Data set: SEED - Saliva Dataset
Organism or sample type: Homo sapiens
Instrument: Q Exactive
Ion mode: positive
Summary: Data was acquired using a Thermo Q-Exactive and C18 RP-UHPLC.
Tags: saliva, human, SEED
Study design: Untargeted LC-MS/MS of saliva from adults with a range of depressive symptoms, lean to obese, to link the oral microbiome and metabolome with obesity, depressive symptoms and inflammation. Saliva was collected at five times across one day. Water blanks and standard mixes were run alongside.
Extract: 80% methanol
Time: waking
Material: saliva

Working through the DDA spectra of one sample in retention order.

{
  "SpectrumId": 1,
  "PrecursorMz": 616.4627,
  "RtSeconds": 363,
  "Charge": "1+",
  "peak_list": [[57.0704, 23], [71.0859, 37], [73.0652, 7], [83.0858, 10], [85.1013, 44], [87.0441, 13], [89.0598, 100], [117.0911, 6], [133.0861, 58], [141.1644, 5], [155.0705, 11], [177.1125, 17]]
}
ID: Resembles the [M+NH4]+ spectrum of Polidocanol (CCCCCCCCCCCCOCCOCCOCCOCCOCCOCCOCCOCCOCCO, m/z 600.4681); the precursor differs by +O. So [M+NH4]+ of C30H62O11. Probably an extra oxygen (hydroxylated or oxidized form); the site is not known. The formula is firmer than the structure.

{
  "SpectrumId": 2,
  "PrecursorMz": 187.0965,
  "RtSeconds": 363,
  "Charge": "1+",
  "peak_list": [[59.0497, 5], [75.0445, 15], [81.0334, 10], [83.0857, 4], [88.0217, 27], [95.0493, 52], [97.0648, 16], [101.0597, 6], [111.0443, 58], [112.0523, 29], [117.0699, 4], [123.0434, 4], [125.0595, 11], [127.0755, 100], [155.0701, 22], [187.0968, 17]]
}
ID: Main product ions: 127.0755 C7H11O2+, 111.0443 C6H7O2+. Composition C9H15O4+; not identified further. (p = 0.98)

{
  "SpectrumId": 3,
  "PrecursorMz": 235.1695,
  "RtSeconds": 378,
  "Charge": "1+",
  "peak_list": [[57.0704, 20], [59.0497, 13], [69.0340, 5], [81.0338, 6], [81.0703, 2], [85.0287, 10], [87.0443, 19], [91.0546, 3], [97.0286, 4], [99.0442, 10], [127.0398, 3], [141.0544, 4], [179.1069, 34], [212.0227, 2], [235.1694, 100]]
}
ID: Composition C15H23O2+; not identified further. (p = 1.00)

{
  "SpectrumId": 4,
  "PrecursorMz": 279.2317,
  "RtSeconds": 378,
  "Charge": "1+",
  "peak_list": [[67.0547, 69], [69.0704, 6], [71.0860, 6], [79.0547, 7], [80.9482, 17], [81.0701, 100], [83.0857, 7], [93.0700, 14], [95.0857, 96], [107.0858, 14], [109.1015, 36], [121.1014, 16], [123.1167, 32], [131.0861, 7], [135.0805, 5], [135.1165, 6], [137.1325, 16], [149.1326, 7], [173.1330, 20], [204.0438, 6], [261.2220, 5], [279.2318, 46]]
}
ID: Composition C18H31O2+; not identified further. Likely class: Fatty Acyls. (p = 1.00)

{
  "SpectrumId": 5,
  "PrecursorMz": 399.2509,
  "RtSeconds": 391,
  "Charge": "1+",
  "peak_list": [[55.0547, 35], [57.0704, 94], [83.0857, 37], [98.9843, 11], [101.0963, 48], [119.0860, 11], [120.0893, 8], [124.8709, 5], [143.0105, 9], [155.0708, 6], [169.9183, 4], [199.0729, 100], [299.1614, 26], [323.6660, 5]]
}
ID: C18H39O7P, seen as [M+H]+; assigned to Tri(butoxyethyl)phosphate, CCCCOCCOP(=O)(OCCOCCCC)OCCOCCCC. Likely class: Organic phosphoric acids and derivatives. (p = 0.96).
Chance of each structure for C18H39O7P [M+H]+: Tri(butoxyethyl)phosphate, CCCCOCCOP(=O)(OCCOCCCC)OCCOCCCC (96%); other (4%)

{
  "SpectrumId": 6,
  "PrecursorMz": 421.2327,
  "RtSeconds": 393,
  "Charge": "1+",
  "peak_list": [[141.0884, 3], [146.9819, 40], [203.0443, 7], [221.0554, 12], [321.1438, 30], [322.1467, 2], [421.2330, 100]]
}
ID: C18H39NaO7P+; most likely C18H39O7P as [M+Na]+. No structure assigned. Likely class: Organic phosphoric acids and derivatives. (p = 1.00).
Chance of each structure for C18H39O7P [M+Na]+: Tri(butoxyethyl)phosphate, CCCCOCCOP(=O)(OCCOCCCC)OCCOCCCC (17%); other (83%)

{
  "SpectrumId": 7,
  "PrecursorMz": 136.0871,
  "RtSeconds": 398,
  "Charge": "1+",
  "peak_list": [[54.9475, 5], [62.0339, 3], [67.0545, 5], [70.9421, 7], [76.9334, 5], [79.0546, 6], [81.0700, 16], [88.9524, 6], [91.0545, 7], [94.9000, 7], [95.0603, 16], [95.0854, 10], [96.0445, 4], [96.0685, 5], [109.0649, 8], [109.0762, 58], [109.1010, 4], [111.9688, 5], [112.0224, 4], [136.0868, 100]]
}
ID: Fragment formulas: 109.0762 C6H9N2+, 95.0603 C5H7N2+, 81.0700 C6H9+, 79.0546 C6H7+, 67.0545 C5H7+. Composition C7H10N3+; not identified further. (p = 0.95)

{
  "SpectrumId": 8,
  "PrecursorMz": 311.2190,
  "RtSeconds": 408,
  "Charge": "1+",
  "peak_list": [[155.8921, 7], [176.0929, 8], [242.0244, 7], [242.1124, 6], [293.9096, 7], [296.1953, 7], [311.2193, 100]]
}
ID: Unassigned.

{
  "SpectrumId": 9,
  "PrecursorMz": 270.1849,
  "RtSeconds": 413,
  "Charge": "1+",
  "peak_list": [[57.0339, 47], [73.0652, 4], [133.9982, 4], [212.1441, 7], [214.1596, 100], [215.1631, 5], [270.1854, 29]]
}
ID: Fragments: 214.1596 C15H20N+, 57.0339 C3H5O+. C18H24NO+; most likely C18H23NO as [M+H]+. No structure assigned. (p = 0.96)

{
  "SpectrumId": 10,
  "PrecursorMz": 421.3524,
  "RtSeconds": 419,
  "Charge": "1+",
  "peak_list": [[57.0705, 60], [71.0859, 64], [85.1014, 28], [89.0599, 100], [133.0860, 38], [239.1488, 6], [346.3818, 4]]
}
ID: C23H49O6+; most likely C23H48O6 as [M+H]+. No structure assigned. Likely class: Organooxygen compounds. (p = 0.96).
Chance of each structure for C23H48O6 [M+H]+: 2-[2-[2-[2-(2-tridecoxyethoxy)ethoxy]ethoxy]ethoxy]ethanol, CCCCCCCCCCCCCOCCOCCOCCOCCOCCO (48%); other (52%)

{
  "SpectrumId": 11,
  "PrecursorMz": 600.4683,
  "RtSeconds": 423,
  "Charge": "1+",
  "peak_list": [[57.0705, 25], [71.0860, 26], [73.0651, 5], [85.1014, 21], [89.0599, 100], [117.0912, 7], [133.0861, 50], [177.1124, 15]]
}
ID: Peaks explained: 133.0861 C6H13O3+, 89.0599 C4H9O2+, 71.0860 C5H11+, 57.0705 C4H9+. Neutral formula C30H62O10 ([M+NH4]+); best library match Polidocanol, SMILES CCCCCCCCCCCCOCCOCCOCCOCCOCCOCCOCCOCCOCCO. Branching and double-bond position are not determined by this spectrum. Belongs to Organic oxygen compounds / Organooxygen compounds.

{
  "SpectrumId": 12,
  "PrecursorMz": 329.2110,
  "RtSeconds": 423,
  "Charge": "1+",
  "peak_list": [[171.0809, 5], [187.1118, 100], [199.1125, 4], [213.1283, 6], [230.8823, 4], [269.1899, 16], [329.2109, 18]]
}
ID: Composition C21H29O3+; not identified further. Likely class: Prenol lipids. (p = 1.00)
